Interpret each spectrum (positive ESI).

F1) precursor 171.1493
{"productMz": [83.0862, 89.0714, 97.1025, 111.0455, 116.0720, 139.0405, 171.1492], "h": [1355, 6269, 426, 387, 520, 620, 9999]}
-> Likely formula C9H18N2O ([M+H]+, ion C9H19N2O+). Eluted at 0.0 min.
Candidates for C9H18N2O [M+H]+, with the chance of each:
  3-Cyclohexyl-1,1-dimethylurea, CN(C)C(=O)NC1CCCCC1 (0.25)
  1-Cyclohexyl-3-ethylurea, CCNC(=O)NC1CCCCC1 (0.05)
  not listed (0.70)
Peaks:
  83.0862: C6H11+ loss of C3H8N2O
  89.0714: C3H9N2O+ loss of C6H10
  171.1492: C9H19N2O+ (precursor)

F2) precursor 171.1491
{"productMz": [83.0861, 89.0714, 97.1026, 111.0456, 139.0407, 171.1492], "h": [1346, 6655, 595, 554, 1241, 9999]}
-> Likely formula C9H18N2O ([M+H]+, ion C9H19N2O+). Eluted at 0.2 min.
Candidates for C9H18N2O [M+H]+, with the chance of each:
  3-Cyclohexyl-1,1-dimethylurea, CN(C)C(=O)NC1CCCCC1 (0.25)
  1-Cyclohexyl-3-ethylurea, CCNC(=O)NC1CCCCC1 (0.05)
  not listed (0.70)
Peaks:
  83.0861: C6H11+ loss of C3H8N2O
  89.0714: C3H9N2O+ loss of C6H10
  171.1492: C9H19N2O+ (precursor)

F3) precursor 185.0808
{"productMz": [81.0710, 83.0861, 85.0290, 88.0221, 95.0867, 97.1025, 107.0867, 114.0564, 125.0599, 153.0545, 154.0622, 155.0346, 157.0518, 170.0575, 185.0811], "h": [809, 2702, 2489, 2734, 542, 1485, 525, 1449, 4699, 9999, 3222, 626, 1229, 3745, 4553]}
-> Likely formula C9H12O4 ([M+H]+, ion C9H13O4+). Class: Phenols. Eluted at 0.2 min.
Peaks:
  83.0861: C6H11+ loss of C3H2O4
  85.0290: C4H5O2+ loss of C5H8O2
  125.0599: C7H9O2+ loss of C2H4O2
  153.0545: C8H9O3+ loss of CH4O
  154.0622: C8H10O3+•
  155.0346: C7H7O4+ loss of C2H6
  170.0575: C8H10O4+•
  185.0811: C9H13O4+ (precursor)

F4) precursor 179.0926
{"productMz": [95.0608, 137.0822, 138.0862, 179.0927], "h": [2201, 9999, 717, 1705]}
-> Ion formula C8H11N4O+; adduct and structure open. Eluted at 0.2 min.
Peaks:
  95.0608: C5H7N2+ loss of C3H4N2O
  137.0822: C6H9N4+ loss of C2H2O
  179.0927: C8H11N4O+ (precursor)

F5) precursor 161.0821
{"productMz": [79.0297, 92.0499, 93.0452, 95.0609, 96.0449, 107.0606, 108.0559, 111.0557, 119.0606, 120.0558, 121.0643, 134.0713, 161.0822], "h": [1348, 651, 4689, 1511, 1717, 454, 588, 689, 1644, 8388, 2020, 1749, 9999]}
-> Ion formula C8H9N4+; adduct and structure open. Eluted at 0.3 min.
Peaks:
  79.0297: C4H3N2+ loss of C4H6N2
  92.0499: C6H6N+ loss of C2H3N3
  93.0452: C5H5N2+ loss of C3H4N2
  95.0609: C5H7N2+ loss of C3H2N2
  107.0606: C6H7N2+ loss of C2H2N2
  108.0559: C5H6N3+ loss of C3H3N
  119.0606: C7H7N2+ loss of CH2N2
  120.0558: C6H6N3+ loss of C2H3N
  121.0643: C6H7N3+•
  134.0713: C7H8N3+ loss of HCN
  161.0822: C8H9N4+ (precursor)

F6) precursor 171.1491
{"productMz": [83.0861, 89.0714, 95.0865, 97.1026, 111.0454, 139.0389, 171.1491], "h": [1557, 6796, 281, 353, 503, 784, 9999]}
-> Likely formula C9H18N2O ([M+H]+, ion C9H19N2O+). Eluted at 0.3 min.
Candidates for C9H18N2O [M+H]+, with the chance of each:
  3-Cyclohexyl-1,1-dimethylurea, CN(C)C(=O)NC1CCCCC1 (0.25)
  1-Cyclohexyl-3-ethylurea, CCNC(=O)NC1CCCCC1 (0.05)
  not listed (0.70)
Peaks:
  83.0861: C6H11+ loss of C3H8N2O
  89.0714: C3H9N2O+ loss of C6H10
  95.0865: C7H11+ loss of C2H8N2O
  171.1491: C9H19N2O+ (precursor)

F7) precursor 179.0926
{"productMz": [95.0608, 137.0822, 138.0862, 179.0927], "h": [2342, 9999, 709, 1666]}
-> Ion formula C8H11N4O+; adduct and structure open. Eluted at 0.3 min.
Peaks:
  95.0608: C5H7N2+ loss of C3H4N2O
  137.0822: C6H9N4+ loss of C2H2O
  179.0927: C8H11N4O+ (precursor)

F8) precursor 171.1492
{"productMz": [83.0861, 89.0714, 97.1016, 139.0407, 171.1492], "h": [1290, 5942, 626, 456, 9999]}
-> Likely formula C9H18N2O ([M+H]+, ion C9H19N2O+). Eluted at 0.4 min.
Candidates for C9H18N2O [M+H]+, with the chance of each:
  3-Cyclohexyl-1,1-dimethylurea, CN(C)C(=O)NC1CCCCC1 (0.25)
  1-Cyclohexyl-3-ethylurea, CCNC(=O)NC1CCCCC1 (0.05)
  not listed (0.70)
Peaks:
  83.0861: C6H11+ loss of C3H8N2O
  89.0714: C3H9N2O+ loss of C6H10
  97.1016: C7H13+ loss of C2H6N2O
  171.1492: C9H19N2O+ (precursor)

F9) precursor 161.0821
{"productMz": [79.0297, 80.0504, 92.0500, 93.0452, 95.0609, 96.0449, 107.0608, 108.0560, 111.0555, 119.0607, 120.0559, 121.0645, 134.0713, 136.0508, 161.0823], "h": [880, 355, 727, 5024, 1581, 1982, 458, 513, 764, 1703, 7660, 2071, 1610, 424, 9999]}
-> Ion formula C8H9N4+; adduct and structure open. Eluted at 0.4 min.
Peaks:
  79.0297: C4H3N2+ loss of C4H6N2
  80.0504: C5H6N+ loss of C3H3N3
  92.0500: C6H6N+ loss of C2H3N3
  93.0452: C5H5N2+ loss of C3H4N2
  95.0609: C5H7N2+ loss of C3H2N2
  107.0608: C6H7N2+ loss of C2H2N2
  108.0560: C5H6N3+ loss of C3H3N
  119.0607: C7H7N2+ loss of CH2N2
  120.0559: C6H6N3+ loss of C2H3N
  121.0645: C6H7N3+•
  134.0713: C7H8N3+ loss of HCN
  161.0823: C8H9N4+ (precursor)

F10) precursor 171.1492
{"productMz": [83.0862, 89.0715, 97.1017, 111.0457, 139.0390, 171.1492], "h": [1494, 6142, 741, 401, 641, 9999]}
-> Likely formula C9H18N2O ([M+H]+, ion C9H19N2O+). Eluted at 0.5 min.
Candidates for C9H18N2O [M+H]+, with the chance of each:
  3-Cyclohexyl-1,1-dimethylurea, CN(C)C(=O)NC1CCCCC1 (0.25)
  1-Cyclohexyl-3-ethylurea, CCNC(=O)NC1CCCCC1 (0.05)
  not listed (0.70)
Peaks:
  83.0862: C6H11+ loss of C3H8N2O
  89.0715: C3H9N2O+ loss of C6H10
  97.1017: C7H13+ loss of C2H6N2O
  171.1492: C9H19N2O+ (precursor)

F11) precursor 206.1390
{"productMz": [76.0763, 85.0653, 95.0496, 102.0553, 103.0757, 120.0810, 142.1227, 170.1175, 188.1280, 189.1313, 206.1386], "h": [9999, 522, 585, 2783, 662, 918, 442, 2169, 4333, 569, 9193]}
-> Tentative: Dexpanthenol (C9H19NO4, [M+H]+), C(O)(C(=O)NCCCO)C(C)(C)CO, or a close isomer. Class: Fatty Acyls. Eluted at 0.5 min.
Peaks:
  76.0763: C3H10NO+ loss of C6H10O3
  85.0653: C5H9O+ loss of C4H11NO3
  95.0496: C6H7O+ loss of C3H13NO3
  102.0553: C4H8NO2+ loss of C5H12O2
  103.0757: C5H11O2+ loss of C4H9NO2
  142.1227: C8H16NO+ loss of CH2O2 + H2O
  170.1175: C9H16NO2+ loss of 2 H2O
  188.1280: C9H18NO3+ loss of H2O
  206.1386: C9H20NO4+ (precursor)

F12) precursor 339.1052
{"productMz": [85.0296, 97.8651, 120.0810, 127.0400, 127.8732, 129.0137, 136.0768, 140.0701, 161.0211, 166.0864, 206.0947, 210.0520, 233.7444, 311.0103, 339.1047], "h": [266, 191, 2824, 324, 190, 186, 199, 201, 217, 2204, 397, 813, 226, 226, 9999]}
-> No annotation. Eluted at 0.6 min.

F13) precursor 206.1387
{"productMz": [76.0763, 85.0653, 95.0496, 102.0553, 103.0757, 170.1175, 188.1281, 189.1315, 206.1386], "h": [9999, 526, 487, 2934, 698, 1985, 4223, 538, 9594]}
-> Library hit: Dexpanthenol; C9H19NO4; [M+H]+; CC(C)(CO)C(O)C(=O)NCCCO. Compound class: Lipids and lipid-like molecules > Fatty Acyls. Eluted at 0.6 min.
Peaks:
  76.0763: C3H10NO+ loss of C6H10O3
  85.0653: C5H9O+ loss of C4H11NO3
  95.0496: C6H7O+ loss of C3H13NO3
  102.0553: C4H8NO2+ from *C(=O)NCCCO
  103.0757: C5H11O2+ from *C(O)C(C)(C)CO
  170.1175: C9H16NO2+ loss of 2 H2O
  188.1281: C9H18NO3+ loss of H2O
  206.1386: C9H20NO4+ (precursor)

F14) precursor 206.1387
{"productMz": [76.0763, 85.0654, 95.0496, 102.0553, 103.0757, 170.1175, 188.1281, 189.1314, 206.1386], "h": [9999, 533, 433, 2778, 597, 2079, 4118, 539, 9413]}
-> Level 2: Dexpanthenol | C9H19NO4 | [M+H]+ | CC(C)(CO)C(O)C(=O)NCCCO. Compound class: Lipids and lipid-like molecules > Fatty Acyls. Eluted at 0.7 min.
Peaks:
  76.0763: C3H10NO+ loss of C6H10O3
  85.0654: C5H9O+ loss of C4H11NO3
  95.0496: C6H7O+ loss of C3H13NO3
  102.0553: C4H8NO2+ from *C(=O)NCCCO
  103.0757: C5H11O2+ from *C(O)C(C)(C)CO
  170.1175: C9H16NO2+ loss of 2 H2O
  188.1281: C9H18NO3+ loss of H2O
  206.1386: C9H20NO4+ (precursor)

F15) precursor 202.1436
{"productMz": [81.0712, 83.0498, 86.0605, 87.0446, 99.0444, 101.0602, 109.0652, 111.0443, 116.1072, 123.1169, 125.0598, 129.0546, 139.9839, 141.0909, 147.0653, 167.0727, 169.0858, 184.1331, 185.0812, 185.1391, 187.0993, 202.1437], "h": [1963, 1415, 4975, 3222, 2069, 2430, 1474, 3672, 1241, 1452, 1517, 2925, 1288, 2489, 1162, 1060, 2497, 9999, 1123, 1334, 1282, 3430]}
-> Likely formula C10H19NO3 ([M+H]+, ion C10H20NO3+). Eluted at 0.9 min.
Peaks:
  83.0498: C5H7O+ loss of C5H13NO2
  86.0605: C4H8NO+ loss of C6H12O2
  87.0446: C4H7O2+ loss of C6H13NO
  99.0444: C5H7O2+ loss of C5H13NO
  101.0602: C5H9O2+ loss of C5H11NO
  109.0652: C7H9O+ loss of C3H11NO2
  111.0443: C6H7O2+ loss of C4H13NO
  116.1072: C6H14NO+ loss of C4H6O2
  123.1169: C9H15+ loss of CH5NO3
  125.0598: C7H9O2+ loss of C3H11NO
  129.0546: C6H9O3+ loss of C4H11N
  141.0909: C8H13O2+ loss of C2H7NO
  184.1331: C10H18NO2+ loss of H2O
  202.1437: C10H20NO3+ (precursor)

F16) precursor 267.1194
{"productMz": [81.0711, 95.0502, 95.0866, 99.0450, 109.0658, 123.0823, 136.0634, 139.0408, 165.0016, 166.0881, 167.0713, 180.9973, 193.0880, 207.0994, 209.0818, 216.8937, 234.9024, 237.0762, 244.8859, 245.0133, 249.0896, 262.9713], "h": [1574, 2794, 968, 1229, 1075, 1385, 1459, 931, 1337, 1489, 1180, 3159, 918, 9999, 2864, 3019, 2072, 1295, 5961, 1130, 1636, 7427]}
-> No annotation. Eluted at 1.0 min.

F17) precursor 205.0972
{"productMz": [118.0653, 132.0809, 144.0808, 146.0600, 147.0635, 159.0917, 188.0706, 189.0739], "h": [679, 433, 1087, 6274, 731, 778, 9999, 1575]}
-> C11H12N2O2, seen as [M+H]+. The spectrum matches Tryptophan, C(c1c[nH]c2ccccc12)C(N)C(=O)O (MSI level 2). The isomer O=C(O)CNCc1c[nH]c2ccccc12 fits about as well. Compound class: Indoles and derivatives. Eluted at 1.1 min.
Peaks:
  118.0653: C8H8N+ loss of C3H5NO2
  132.0809: C9H10N+ loss of C2H3NO2
  144.0808: C10H10N+ loss of CH3NO2
  146.0600: C9H8NO+ loss of C2H5NO
  159.0917: C10H11N2+ loss of CH2O2
  188.0706: C11H10NO2+ loss of NH3

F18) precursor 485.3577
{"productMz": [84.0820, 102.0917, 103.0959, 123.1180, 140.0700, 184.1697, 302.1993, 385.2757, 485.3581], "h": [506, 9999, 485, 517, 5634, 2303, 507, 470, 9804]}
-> Likely formula C26H48N2O6 ([M+H]+, ion C26H49N2O6+). Eluted at 1.1 min.
Candidates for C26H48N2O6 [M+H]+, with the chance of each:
  CC1(C)CC(OC(=O)CCC(=O)OC2CC(C)(C)N(CCO)C(C)(C)C2)CC(C)(C)N1CCO (0.49)
  CCON1C(C)(C)CC(OC(=O)CCC(=O)OC2CC(C)(C)N(OCC)C(C)(C)C2)CC1(C)C (0.05)
  not listed (0.46)
Peaks:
  102.0917: C5H12NO+
  140.0700: C7H10NO2+
  184.1697: C11H22NO+
  485.3581: C26H49N2O6+ (precursor)

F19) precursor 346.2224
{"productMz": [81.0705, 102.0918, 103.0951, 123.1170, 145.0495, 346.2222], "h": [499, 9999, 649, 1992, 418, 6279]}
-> Ion formula C17H32NO6+; adduct and structure open. Eluted at 1.1 min.
Peaks:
  81.0705: C6H9+
  102.0918: C5H12NO+
  123.1170: C9H15+
  145.0495: C6H9O4+
  346.2222: C17H32NO6+ (precursor)

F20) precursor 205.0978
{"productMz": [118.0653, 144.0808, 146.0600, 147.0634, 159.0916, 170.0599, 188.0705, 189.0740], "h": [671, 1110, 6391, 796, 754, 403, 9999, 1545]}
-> Putatively Tryptophan (C11H12N2O2, [M+H]+): c12ccccc1[nH]cc2CC(N)C(=O)O The spectrum does not separate it from O=C(O)CNCc1c[nH]c2ccccc12. Belongs to Indoles and derivatives. Eluted at 1.2 min.
Peaks:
  118.0653: C8H8N+ loss of C3H5NO2
  144.0808: C10H10N+ loss of CH3NO2
  146.0600: C9H8NO+ loss of C2H5NO
  159.0916: C10H11N2+ loss of CH2O2
  170.0599: C11H8NO+ loss of H2O + NH3
  188.0705: C11H10NO2+ loss of NH3

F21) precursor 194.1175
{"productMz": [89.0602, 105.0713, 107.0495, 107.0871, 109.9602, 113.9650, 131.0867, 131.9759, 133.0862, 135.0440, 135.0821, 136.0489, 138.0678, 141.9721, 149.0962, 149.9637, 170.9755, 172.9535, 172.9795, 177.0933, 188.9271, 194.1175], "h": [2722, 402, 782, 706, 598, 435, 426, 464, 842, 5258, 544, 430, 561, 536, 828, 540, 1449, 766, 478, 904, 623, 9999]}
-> Ion formula C11H16NO2+; adduct and structure open. Eluted at 1.2 min.
Peaks:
  107.0495: C7H7O+ loss of C4H9NO
  135.0440: C8H7O2+ loss of C3H9N
  138.0678: C8H10O2+•
  149.0962: C10H13O+ loss of CH3NO
  194.1175: C11H16NO2+ (precursor)

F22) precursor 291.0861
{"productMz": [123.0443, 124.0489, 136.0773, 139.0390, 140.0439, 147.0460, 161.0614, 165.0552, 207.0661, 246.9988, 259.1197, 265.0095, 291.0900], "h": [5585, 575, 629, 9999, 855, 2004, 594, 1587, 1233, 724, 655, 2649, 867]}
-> [M+H]+ of epicatechin (C15H14O6); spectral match. Oc1cc(O)c2c(c1)OC(c1ccc(O)c(O)c1)C(O)C2 Could also be 3`,4,4`,5,7-Pentahydroxyflavan (Oc1cc(O)c2c(c1)OC(c1ccc(O)c(O)c1)CC2O). Class: Flavonoids. Eluted at 1.2 min.
Peaks:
  123.0443: C7H7O2+ loss of C8H8O4
  139.0390: C7H7O3+ loss of C8H8O3
  165.0552: C9H9O3+ loss of C6H6O3
  207.0661: C11H11O4+ loss of C4H4O2

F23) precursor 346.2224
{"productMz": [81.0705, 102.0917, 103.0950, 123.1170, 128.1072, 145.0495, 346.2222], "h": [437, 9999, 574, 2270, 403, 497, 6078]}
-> Ion formula C17H32NO6+; adduct and structure open. Eluted at 1.2 min.
Peaks:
  81.0705: C6H9+
  102.0917: C5H12NO+
  123.1170: C9H15+
  128.1072: C7H14NO+
  145.0495: C6H9O4+
  346.2222: C17H32NO6+ (precursor)

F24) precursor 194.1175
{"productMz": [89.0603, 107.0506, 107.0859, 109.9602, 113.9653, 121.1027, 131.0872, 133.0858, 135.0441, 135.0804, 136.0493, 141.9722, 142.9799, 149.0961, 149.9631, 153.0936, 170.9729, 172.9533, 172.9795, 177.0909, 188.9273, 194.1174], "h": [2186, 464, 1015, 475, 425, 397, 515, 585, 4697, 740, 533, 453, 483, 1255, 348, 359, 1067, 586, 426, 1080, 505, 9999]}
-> Ion formula C11H16NO2+; adduct and structure open. Eluted at 1.3 min.
Peaks:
  107.0859: C8H11+ loss of C3H5NO2
  135.0441: C8H7O2+ loss of C3H9N
  135.0804: C9H11O+ loss of C2H5NO
  149.0961: C10H13O+ loss of CH3NO
  177.0909: C11H13O2+ loss of NH3
  194.1174: C11H16NO2+ (precursor)

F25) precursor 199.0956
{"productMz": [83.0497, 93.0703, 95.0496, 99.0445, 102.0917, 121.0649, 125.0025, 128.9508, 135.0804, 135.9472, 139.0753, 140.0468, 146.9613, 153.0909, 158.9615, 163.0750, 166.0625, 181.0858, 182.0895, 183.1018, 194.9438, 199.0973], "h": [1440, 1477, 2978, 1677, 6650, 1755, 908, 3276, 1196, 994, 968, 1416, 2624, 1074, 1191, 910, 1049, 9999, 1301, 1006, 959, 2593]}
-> Likely formula C10H14O4 ([M+H]+, ion C10H15O4+). Eluted at 1.4 min.
Peaks:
  83.0497: C5H7O+ loss of C5H8O3
  93.0703: C7H9+ loss of C3H6O4
  95.0496: C6H7O+ loss of C4H8O3
  99.0445: C5H7O2+ loss of C5H8O2
  121.0649: C8H9O+ loss of C2H6O3
  135.0804: C9H11O+ loss of CH2O2 + H2O
  139.0753: C8H11O2+ loss of C2H4O2
  140.0468: C7H8O3+•
  153.0909: C9H13O2+ loss of CH2O2
  163.0750: C10H11O2+ loss of 2 H2O
  166.0625: C9H10O3+•
  181.0858: C10H13O3+ loss of H2O
  199.0973: C10H15O4+ (precursor)

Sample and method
Listed for the study as a whole: Homo sapiens, environmental samples
Instrument: Orbitrap (Q-Exactive)
Study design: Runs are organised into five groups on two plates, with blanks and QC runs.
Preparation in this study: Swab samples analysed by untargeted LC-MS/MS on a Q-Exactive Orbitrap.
Material: swab
